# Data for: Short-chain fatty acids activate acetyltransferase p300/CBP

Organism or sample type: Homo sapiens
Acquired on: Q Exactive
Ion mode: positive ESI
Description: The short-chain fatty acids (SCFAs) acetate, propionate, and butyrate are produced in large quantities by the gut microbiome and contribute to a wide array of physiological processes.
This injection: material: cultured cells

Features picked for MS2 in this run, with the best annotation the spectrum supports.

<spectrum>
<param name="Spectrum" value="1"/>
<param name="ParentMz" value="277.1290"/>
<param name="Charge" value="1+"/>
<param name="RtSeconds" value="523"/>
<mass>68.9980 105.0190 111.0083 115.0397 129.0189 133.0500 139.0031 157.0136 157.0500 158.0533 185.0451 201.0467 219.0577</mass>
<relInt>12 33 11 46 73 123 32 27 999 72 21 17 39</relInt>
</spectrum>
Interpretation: [M+H]+, C12H20O7, CCOC(=O)CC(O)(CC(=O)OCC)C(=O)OCC, Triethyl citrate [level 2]. (Organic acids and derivatives / Carboxylic acids and derivatives).
Assigned peaks: 68.9980 C3HO2+; 105.0190 C3H5O4+; 115.0397 C5H7O3+; 129.0189 C5H5O4+; 133.0500 C5H9O4+

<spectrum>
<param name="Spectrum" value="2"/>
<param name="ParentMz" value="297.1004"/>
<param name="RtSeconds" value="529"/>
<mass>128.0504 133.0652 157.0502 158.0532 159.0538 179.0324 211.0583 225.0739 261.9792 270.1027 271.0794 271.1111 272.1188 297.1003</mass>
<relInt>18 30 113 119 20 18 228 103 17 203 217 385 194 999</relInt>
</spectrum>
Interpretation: Not annotated.

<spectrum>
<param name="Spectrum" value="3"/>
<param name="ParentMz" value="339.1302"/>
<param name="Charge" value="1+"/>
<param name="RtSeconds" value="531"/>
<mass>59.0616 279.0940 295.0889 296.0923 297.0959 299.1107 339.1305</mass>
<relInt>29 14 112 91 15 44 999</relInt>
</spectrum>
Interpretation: Unknown.

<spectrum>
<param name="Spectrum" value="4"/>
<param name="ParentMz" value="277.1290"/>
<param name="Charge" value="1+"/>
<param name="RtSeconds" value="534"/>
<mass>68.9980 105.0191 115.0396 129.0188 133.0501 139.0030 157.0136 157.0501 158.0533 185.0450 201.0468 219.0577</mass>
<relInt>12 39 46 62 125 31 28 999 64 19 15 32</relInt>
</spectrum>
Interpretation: [M+H]+ of Triethyl citrate (C12H20O7); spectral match. CCOC(=O)CC(O)(CC(=O)OCC)C(=O)OCC. Belongs to Organic acids and derivatives > Carboxylic acids and derivatives.
Assigned peaks: 105.0191 C3H5O4+; 115.0396 C5H7O3+; 129.0188 C5H5O4+; 133.0501 C5H9O4+

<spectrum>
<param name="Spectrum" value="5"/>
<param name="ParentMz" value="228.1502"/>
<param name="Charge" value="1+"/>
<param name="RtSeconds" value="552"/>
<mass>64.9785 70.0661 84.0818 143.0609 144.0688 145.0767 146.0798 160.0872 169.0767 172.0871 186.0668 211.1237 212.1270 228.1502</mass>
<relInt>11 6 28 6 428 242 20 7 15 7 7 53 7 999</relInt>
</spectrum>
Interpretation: C14H18N3+; most likely C14H17N3 as [M+H]+. No structure assigned. Likely class: Quinolines and derivatives.
Assigned peaks: 84.0818 C5H10N+; 144.0688 C9H8N2+•; 145.0767 C9H9N2+; 211.1237 C14H15N2+; 228.1502 C14H18N3+ (precursor)

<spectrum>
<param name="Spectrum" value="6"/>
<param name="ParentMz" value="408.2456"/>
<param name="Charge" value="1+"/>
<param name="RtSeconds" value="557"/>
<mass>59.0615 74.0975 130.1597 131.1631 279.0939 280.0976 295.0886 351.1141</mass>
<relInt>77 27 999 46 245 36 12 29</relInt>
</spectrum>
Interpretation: Not annotated.

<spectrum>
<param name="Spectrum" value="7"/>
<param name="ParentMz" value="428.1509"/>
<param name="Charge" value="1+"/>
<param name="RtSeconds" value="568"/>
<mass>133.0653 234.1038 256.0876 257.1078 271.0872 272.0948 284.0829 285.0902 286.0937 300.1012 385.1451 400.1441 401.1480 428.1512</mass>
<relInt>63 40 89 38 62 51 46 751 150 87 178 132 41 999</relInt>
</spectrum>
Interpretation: No confident match or formula.

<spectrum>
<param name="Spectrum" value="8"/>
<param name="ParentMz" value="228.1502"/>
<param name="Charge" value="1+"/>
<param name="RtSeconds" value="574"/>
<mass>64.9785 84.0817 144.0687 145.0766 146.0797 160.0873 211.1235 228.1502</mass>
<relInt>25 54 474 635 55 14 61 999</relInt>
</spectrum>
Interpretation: C14H18N3+; most likely C14H17N3 as [M+H]+. No structure assigned. Likely class: Quinolines and derivatives.
Assigned peaks: 84.0817 C5H10N+; 144.0687 C9H8N2+•; 145.0766 C9H9N2+; 211.1235 C14H15N2+; 228.1502 C14H18N3+ (precursor)
